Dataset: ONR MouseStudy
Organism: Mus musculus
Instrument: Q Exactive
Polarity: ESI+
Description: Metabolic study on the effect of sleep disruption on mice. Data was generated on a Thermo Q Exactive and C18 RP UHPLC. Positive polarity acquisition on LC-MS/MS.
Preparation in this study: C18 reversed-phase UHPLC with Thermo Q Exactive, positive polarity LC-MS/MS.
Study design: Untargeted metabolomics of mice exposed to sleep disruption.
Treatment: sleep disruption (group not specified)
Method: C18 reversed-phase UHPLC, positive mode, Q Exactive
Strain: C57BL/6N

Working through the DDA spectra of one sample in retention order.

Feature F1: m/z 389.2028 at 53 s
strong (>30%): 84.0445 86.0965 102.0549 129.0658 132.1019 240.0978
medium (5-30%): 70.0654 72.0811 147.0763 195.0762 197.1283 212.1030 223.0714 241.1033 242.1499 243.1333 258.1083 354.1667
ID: Likely formula C16H28N4O7 ([M+H]+, ion C16H29N4O7+). (p = 0.96).
Annotated peaks: m/z 354.1667 C16H24N3O6+ (H2O + NH3 lost); m/z 258.1083 C10H16N3O5+; m/z 243.1333 C11H19N2O4+; m/z 242.1499 C11H20N3O3+; m/z 240.0978 C10H14N3O4+; m/z 212.1030 C9H14N3O3+; m/z 197.1283 C10H17N2O2+; m/z 195.0762 C9H11N2O3+; m/z 147.0763 C5H11N2O3+; m/z 132.1019 C6H14NO2+; m/z 129.0658 C5H9N2O2+; m/z 102.0549 C4H8NO2+; m/z 86.0965 C5H12N+; m/z 84.0445 C4H6NO+; m/z 72.0811 C4H10N+; m/z 70.0654 C4H8N+
Candidates for C16H28N4O7 [M+H]+, with the chance of each: Gln-Glu-Ile, CCC(C)C(NC(=O)C(CCC(=O)O)NC(=O)C(N)CCC(N)=O)C(=O)O: 6%; Glu-Gln-Ile, CCC(C)C(NC(=O)C(CCC(N)=O)NC(=O)C(N)CCC(=O)O)C(=O)O: 4%; none of these: 90%

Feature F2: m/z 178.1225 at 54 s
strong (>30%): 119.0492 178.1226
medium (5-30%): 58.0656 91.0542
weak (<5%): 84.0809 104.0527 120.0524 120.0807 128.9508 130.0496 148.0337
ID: The ion is C11H16NO+. (p = 1.00).
Annotated peaks: m/z 178.1226 C11H16NO+ (precursor); m/z 120.0807 C8H10N+ (C3H6O lost); m/z 119.0492 C8H7O+ (C3H9N lost); m/z 91.0542 C7H7+ (C4H9NO lost); m/z 84.0809 C5H10N+ (C6H6O lost); m/z 58.0656 C3H8N+
Candidates for C11H16NO [M]+, with the chance of each: (3-formylphenyl)methyl-trimethylazanium, C[N+](C)(C)Cc1cccc(C=O)c1: 34%; (2-formylphenyl)methyl-trimethylazanium, C[N+](C)(C)Cc1ccccc1C=O: 27%; trimethyl(phenacyl)azanium, C[N+](C)(C)CC(=O)c1ccccc1: 16%; (4-formylphenyl)methyl-trimethylazanium, C[N+](C)(C)Cc1ccc(C=O)cc1: 4%; none of these: 19%

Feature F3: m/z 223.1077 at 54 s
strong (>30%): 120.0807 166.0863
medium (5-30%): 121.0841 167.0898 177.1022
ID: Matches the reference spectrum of Glycyl-L-phenylalanine. Formula C11H14N2O3, ion [M+H]+, structure NCC(=O)NC(Cc1ccccc1)C(=O)O. Belongs to Carboxylic acids and derivatives.
Annotated peaks: m/z 177.1022 C10H13N2O+ (CH2O2 lost); m/z 166.0863 C9H12NO2+ (*NC(Cc1ccccc1)C(=O)O); m/z 120.0807 C8H10N+ phenylalanine immonium

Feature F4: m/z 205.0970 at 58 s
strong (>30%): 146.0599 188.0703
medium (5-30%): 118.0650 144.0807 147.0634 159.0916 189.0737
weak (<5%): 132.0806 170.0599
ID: [M+H]+ of Tryptophan (C11H12N2O2); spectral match. c1cccc2c(CC(N)C(=O)O)c[nH]c12 The isomer O=C(O)CNCc1c[nH]c2ccccc12 fits about as well.
Annotated peaks: m/z 188.0703 C11H10NO2+ (NH3 lost); m/z 170.0599 C11H8NO+ (H2O + NH3 lost); m/z 159.0916 C10H11N2+ (CH2O2 lost); m/z 146.0599 C9H8NO+ (C2H5NO lost); m/z 144.0807 C10H10N+ (CH3NO2 lost); m/z 132.0806 C9H10N+ (C2H3NO2 lost); m/z 118.0650 C8H8N+ (C3H5NO2 lost)

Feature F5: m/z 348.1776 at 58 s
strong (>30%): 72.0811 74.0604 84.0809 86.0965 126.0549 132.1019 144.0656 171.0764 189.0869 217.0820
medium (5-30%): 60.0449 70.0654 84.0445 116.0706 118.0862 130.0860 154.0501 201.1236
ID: Likely formula C14H25N3O7 ([M+H]+, ion C14H26N3O7+). (p = 0.98).
Annotated peaks: m/z 217.0820 C8H13N2O5+; m/z 201.1236 C9H17N2O3+; m/z 189.0869 C7H13N2O4+; m/z 171.0764 C7H11N2O3+; m/z 154.0501 C7H8NO3+; m/z 144.0656 C6H10NO3+; m/z 132.1019 C6H14NO2+; m/z 130.0860 C6H12NO2+; m/z 126.0549 C6H8NO2+; m/z 118.0862 C5H12NO2+; m/z 116.0706 C5H10NO2+; m/z 86.0965 C5H12N+; m/z 84.0809 C5H10N+; m/z 84.0445 C4H6NO+; m/z 74.0604 C3H8NO+; m/z 72.0811 C4H10N+; m/z 70.0654 C4H8N+; m/z 60.0449 C2H6NO+

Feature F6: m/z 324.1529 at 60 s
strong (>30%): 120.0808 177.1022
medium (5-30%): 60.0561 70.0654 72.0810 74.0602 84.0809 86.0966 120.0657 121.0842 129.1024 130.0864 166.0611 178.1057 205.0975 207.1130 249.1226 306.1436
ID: Likely formula C15H21N3O5 ([M+H]+, ion C15H22N3O5+). (p = 0.91).
Annotated peaks: m/z 306.1436 C15H20N3O4+ (H2O lost); m/z 249.1226 C13H17N2O3+ (C2H5NO2 lost); m/z 207.1130 C11H15N2O2+; m/z 205.0975 C11H13N2O2+; m/z 177.1022 C10H13N2O+; m/z 166.0611 C7H8N3O2+; m/z 130.0864 C6H12NO2+; m/z 129.1024 C6H13N2O+; m/z 120.0808 C8H10N+; m/z 120.0657 C4H10NO3+; m/z 86.0966 C5H12N+; m/z 84.0809 C5H10N+; m/z 74.0602 C3H8NO+; m/z 72.0810 C4H10N+; m/z 70.0654 C4H8N+
Candidates for C15H21N3O5 [M+H]+, with the chance of each: Gly-Phe-Thr, CC(O)C(NC(=O)C(Cc1ccccc1)NC(=O)CN)C(=O)O: 26%; Phe-Gly-Thr, CC(O)C(NC(=O)CNC(=O)C(N)Cc1ccccc1)C(=O)O: 3%; none of these: 71%

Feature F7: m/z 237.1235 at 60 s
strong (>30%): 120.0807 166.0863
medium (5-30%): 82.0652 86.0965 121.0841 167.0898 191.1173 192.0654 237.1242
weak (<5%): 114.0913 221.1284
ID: The ion is C12H17N2O3+. (p = 1.00).
Annotated peaks: m/z 237.1242 C12H17N2O3+ (precursor); m/z 192.0654 C10H10NO3+ (C2H7N lost); m/z 191.1173 C11H15N2O+ (CH2O2 lost); m/z 166.0863 C9H12NO2+ (C3H5NO lost); m/z 120.0807 C8H10N+; m/z 114.0913 C6H12NO+; m/z 86.0965 C5H12N+; m/z 82.0652 C5H8N+
Candidates for C12H16N2O3 [M+H]+, with the chance of each: Ala-phe, CC(N)C(=O)NC(Cc1ccccc1)C(=O)O: 29%; 2-(ethylcarbamoylamino)-3-phenylpropanoic acid, CCNC(=O)NC(Cc1ccccc1)C(=O)O: 8%; beta-Ala-Phe, NCCC(=O)NC(Cc1ccccc1)C(=O)O: 3%; none of these: 60%

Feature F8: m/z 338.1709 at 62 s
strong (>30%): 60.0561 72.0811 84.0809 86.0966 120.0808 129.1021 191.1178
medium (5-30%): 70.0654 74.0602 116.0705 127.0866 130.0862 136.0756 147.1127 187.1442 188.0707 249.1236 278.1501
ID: Likely formula C16H23N3O5 ([M+H]+, ion C16H24N3O5+). (p = 0.96).
Annotated peaks: m/z 278.1501 C14H20N3O3+ (C2H4O2 lost); m/z 249.1236 C13H17N2O3+ (C3H7NO2 lost); m/z 191.1178 C11H15N2O+; m/z 188.0707 C11H10NO2+; m/z 187.1442 C9H19N2O2+; m/z 147.1127 C6H15N2O2+; m/z 136.0756 C8H10NO+; m/z 130.0862 C6H12NO2+; m/z 129.1021 C6H13N2O+; m/z 127.0866 C6H11N2O+; m/z 120.0808 C8H10N+; m/z 116.0705 C5H10NO2+; m/z 86.0966 C5H12N+; m/z 84.0809 C5H10N+; m/z 74.0602 C3H8NO+; m/z 72.0811 C4H10N+; m/z 70.0654 C4H8N+
Candidates for C16H23N3O5 [M+H]+, with the chance of each: Ala-Phe-Thr, CC(N)C(=O)NC(Cc1ccccc1)C(=O)NC(C(=O)O)C(C)O: 10%; none of these: 90%

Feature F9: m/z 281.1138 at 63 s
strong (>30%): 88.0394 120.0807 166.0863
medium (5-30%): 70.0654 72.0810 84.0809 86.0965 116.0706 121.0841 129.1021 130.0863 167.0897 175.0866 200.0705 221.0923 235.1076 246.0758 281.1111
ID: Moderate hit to Asp-Phe, NC(CC(=O)O)C(=O)NC(Cc1ccccc1)C(=O)O; C13H16N2O5 as [M+H]+. The formula is firmer than the structure. Belongs to Organic acids and derivatives > Carboxylic acids and derivatives.
Annotated peaks: m/z 281.1111 C13H17N2O5+ (precursor); m/z 246.0758 C13H12NO4+ (H2O + NH3 lost); m/z 235.1076 C12H15N2O3+ (CH2O2 lost); m/z 221.0923 C11H13N2O3+ (C2H4O2 lost); m/z 200.0705 C12H10NO2+ (CH7NO3 lost); m/z 175.0866 C10H11N2O+; m/z 166.0863 C9H12NO2+; m/z 120.0807 C8H10N+; m/z 88.0394 C3H6NO2+

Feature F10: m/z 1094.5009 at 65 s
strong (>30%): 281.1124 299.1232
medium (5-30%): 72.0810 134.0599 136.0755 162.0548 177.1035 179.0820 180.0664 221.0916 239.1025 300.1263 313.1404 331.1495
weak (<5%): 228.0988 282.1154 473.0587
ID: No annotation.

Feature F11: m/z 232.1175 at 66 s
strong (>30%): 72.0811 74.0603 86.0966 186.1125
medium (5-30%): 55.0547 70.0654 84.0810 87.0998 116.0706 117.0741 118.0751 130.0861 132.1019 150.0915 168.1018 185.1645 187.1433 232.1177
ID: Likely formula C10H17NO5 ([M+H]+, ion C10H18NO5+). Likely class: Carboxylic acids and derivatives. (p = 0.97).
Annotated peaks: m/z 232.1177 C10H18NO5+ (precursor); m/z 186.1125 C9H16NO3+ (CH2O2 lost); m/z 168.1018 C9H14NO2+ (CH2O2 + H2O lost); m/z 150.0915 C9H12NO+ (CH6O4 lost); m/z 132.1019 C6H14NO2+; m/z 130.0861 C6H12NO2+; m/z 116.0706 C5H10NO2+; m/z 86.0966 C5H12N+; m/z 84.0810 C5H10N+; m/z 74.0603 C3H8NO+; m/z 72.0811 C4H10N+; m/z 70.0654 C4H8N+; m/z 55.0547 C4H7+

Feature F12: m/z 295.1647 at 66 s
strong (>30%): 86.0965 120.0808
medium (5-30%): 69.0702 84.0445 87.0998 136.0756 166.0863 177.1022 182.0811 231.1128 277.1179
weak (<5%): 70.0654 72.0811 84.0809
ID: The ion is C15H23N2O4+. Likely class: Carboxylic acids and derivatives. May be an in-source fragment. (p = 1.00).
Annotated peaks: m/z 231.1128 C13H15N2O2+ (C2H8O2 lost); m/z 182.0811 C9H12NO3+; m/z 177.1022 C10H13N2O+; m/z 166.0863 C9H12NO2+; m/z 136.0756 C8H10NO+; m/z 120.0808 C8H10N+; m/z 86.0965 C5H12N+; m/z 84.0809 C5H10N+; m/z 84.0445 C4H6NO+; m/z 72.0811 C4H10N+; m/z 70.0654 C4H8N+; m/z 69.0702 C5H9+

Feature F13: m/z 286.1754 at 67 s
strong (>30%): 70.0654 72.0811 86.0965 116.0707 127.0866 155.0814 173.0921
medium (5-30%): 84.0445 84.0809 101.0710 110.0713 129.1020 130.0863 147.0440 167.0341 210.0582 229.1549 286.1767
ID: Likely formula C13H23N3O4 ([M+H]+, ion C13H24N3O4+). (p = 0.95).
Annotated peaks: m/z 286.1767 C13H24N3O4+ (precursor); m/z 229.1549 C11H21N2O3+ (C2H3NO lost); m/z 173.0921 C7H13N2O3+; m/z 155.0814 C7H11N2O2+; m/z 147.0440 C9H7O2+; m/z 130.0863 C6H12NO2+; m/z 129.1020 C6H13N2O+; m/z 127.0866 C6H11N2O+; m/z 116.0707 C5H10NO2+; m/z 110.0713 C5H8N3+; m/z 101.0710 C4H9N2O+; m/z 86.0965 C5H12N+; m/z 84.0809 C5H10N+; m/z 84.0445 C4H6NO+; m/z 72.0811 C4H10N+; m/z 70.0654 C4H8N+
Candidates for C13H23N3O4 [M+H]+, with the chance of each: Gly-Pro-Ile, CCC(C)C(NC(=O)C1CCCN1C(=O)CN)C(=O)O: 15%; Gly-Pro-Leu, CC(C)CC(NC(=O)C1CCCN1C(=O)CN)C(=O)O: 10%; none of these: 75%

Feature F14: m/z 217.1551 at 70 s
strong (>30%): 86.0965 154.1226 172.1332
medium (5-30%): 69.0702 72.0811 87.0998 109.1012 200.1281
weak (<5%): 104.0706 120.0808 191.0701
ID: Likely formula C10H20N2O3 ([M+H]+, ion C10H21N2O3+). Likely class: Carboxylic acids and derivatives. (p = 0.97).
Annotated peaks: m/z 200.1281 C10H18NO3+ (NH3 lost); m/z 172.1332 C9H18NO2+ (CH3NO lost); m/z 154.1226 C9H16NO+ (CH5NO2 lost); m/z 120.0808 C8H10N+ (C2H11NO3 lost); m/z 109.1012 C8H13+; m/z 104.0706 C4H10NO2+; m/z 86.0965 C5H12N+; m/z 72.0811 C4H10N+; m/z 69.0702 C5H9+

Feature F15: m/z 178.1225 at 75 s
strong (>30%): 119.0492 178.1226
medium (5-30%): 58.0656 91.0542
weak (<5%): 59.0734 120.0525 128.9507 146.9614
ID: The ion is C11H16NO+. (p = 1.00).
Annotated peaks: m/z 178.1226 C11H16NO+ (precursor); m/z 119.0492 C8H7O+ (C3H9N lost); m/z 91.0542 C7H7+ (C4H9NO lost); m/z 58.0656 C3H8N+
Candidates for C11H16NO [M]+, with the chance of each: (3-formylphenyl)methyl-trimethylazanium, C[N+](C)(C)Cc1cccc(C=O)c1: 18%; (2-formylphenyl)methyl-trimethylazanium, C[N+](C)(C)Cc1ccccc1C=O: 18%; trimethyl(phenacyl)azanium, C[N+](C)(C)CC(=O)c1ccccc1: 16%; (4-formylphenyl)methyl-trimethylazanium, C[N+](C)(C)Cc1ccc(C=O)cc1: 4%; none of these: 44%

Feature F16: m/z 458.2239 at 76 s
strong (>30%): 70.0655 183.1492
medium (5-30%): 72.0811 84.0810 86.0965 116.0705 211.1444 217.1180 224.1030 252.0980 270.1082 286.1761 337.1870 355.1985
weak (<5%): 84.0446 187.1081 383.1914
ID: Likely formula C19H31N5O8 ([M+H]+, ion C19H32N5O8+). Likely class: Polypeptides. (p = 0.98).
Annotated peaks: m/z 383.1914 C17H27N4O6+ (C2H5NO2 lost); m/z 355.1985 C16H27N4O5+; m/z 286.1761 C13H24N3O4+; m/z 270.1082 C11H16N3O5+; m/z 252.0980 C11H14N3O4+; m/z 224.1030 C10H14N3O3+; m/z 217.1180 C9H17N2O4+; m/z 211.1444 C11H19N2O2+; m/z 187.1081 C8H15N2O3+; m/z 183.1492 C10H19N2O+; m/z 116.0705 C5H10NO2+; m/z 86.0965 C5H12N+; m/z 84.0810 C5H10N+; m/z 84.0446 C4H6NO+; m/z 72.0811 C4H10N+; m/z 70.0655 C4H8N+

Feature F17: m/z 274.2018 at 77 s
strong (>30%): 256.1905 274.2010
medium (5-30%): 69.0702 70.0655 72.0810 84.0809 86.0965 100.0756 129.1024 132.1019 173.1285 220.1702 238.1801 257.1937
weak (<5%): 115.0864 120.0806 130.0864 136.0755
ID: Likely formula C14H27NO4 ([M+H]+, ion C14H28NO4+). (p = 0.72).
Annotated peaks: m/z 274.2010 C14H28NO4+ (precursor); m/z 256.1905 C14H26NO3+ (H2O lost); m/z 238.1801 C14H24NO2+ (2 H2O lost); m/z 220.1702 C14H22NO+ (3 H2O lost); m/z 136.0755 C8H10NO+; m/z 132.1019 C6H14NO2+; m/z 130.0864 C6H12NO2+; m/z 120.0806 C8H10N+; m/z 100.0756 C5H10NO+; m/z 86.0965 C5H12N+; m/z 84.0809 C5H10N+; m/z 72.0810 C4H10N+; m/z 70.0655 C4H8N+; m/z 69.0702 C5H9+

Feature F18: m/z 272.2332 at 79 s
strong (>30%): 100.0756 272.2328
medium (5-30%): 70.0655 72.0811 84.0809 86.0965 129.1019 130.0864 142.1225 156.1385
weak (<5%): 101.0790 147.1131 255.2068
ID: Likely formula C14H29N3O2 ([M+H]+, ion C14H30N3O2+). (p = 0.91).
Annotated peaks: m/z 272.2328 C14H30N3O2+ (precursor); m/z 255.2068 C14H27N2O2+ (NH3 lost); m/z 156.1385 C9H18NO+; m/z 147.1131 C6H15N2O2+; m/z 142.1225 C8H16NO+; m/z 130.0864 C6H12NO2+; m/z 129.1019 C6H13N2O+; m/z 100.0756 C5H10NO+; m/z 86.0965 C5H12N+; m/z 84.0809 C5H10N+; m/z 72.0811 C4H10N+; m/z 70.0655 C4H8N+

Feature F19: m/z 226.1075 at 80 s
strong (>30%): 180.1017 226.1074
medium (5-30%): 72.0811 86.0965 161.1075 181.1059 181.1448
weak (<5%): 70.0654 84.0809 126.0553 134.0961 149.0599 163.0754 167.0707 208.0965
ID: Likely formula C11H15NO4 ([M+H]+, ion C11H16NO4+). (p = 0.95).
Annotated peaks: m/z 226.1074 C11H16NO4+ (precursor); m/z 208.0965 C11H14NO3+ (H2O lost); m/z 180.1017 C10H14NO2+ (CH2O2 lost); m/z 167.0707 C9H11O3+ (C2H5NO lost); m/z 163.0754 C10H11O2+ (CH5NO2 lost); m/z 149.0599 C9H9O2+ (C2H7NO2 lost); m/z 134.0961 C9H12N+ (C2H4O4 lost); m/z 126.0553 C6H8NO2+; m/z 86.0965 C5H12N+; m/z 84.0809 C5H10N+; m/z 72.0811 C4H10N+; m/z 70.0654 C4H8N+

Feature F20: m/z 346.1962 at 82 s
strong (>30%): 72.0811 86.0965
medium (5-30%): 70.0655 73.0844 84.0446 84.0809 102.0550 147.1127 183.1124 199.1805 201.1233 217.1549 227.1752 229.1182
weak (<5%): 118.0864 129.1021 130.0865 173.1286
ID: Likely formula C15H27N3O6 ([M+H]+, ion C15H28N3O6+). (p = 0.99).
Annotated peaks: m/z 229.1182 C10H17N2O4+; m/z 227.1752 C12H23N2O2+; m/z 217.1549 C10H21N2O3+; m/z 201.1233 C9H17N2O3+; m/z 199.1805 C11H23N2O+; m/z 183.1124 C9H15N2O2+; m/z 173.1286 C8H17N2O2+; m/z 147.1127 C6H15N2O2+; m/z 130.0865 C6H12NO2+; m/z 129.1021 C6H13N2O+; m/z 118.0864 C5H12NO2+; m/z 102.0550 C4H8NO2+; m/z 86.0965 C5H12N+; m/z 84.0809 C5H10N+; m/z 84.0446 C4H6NO+; m/z 72.0811 C4H10N+; m/z 70.0655 C4H8N+
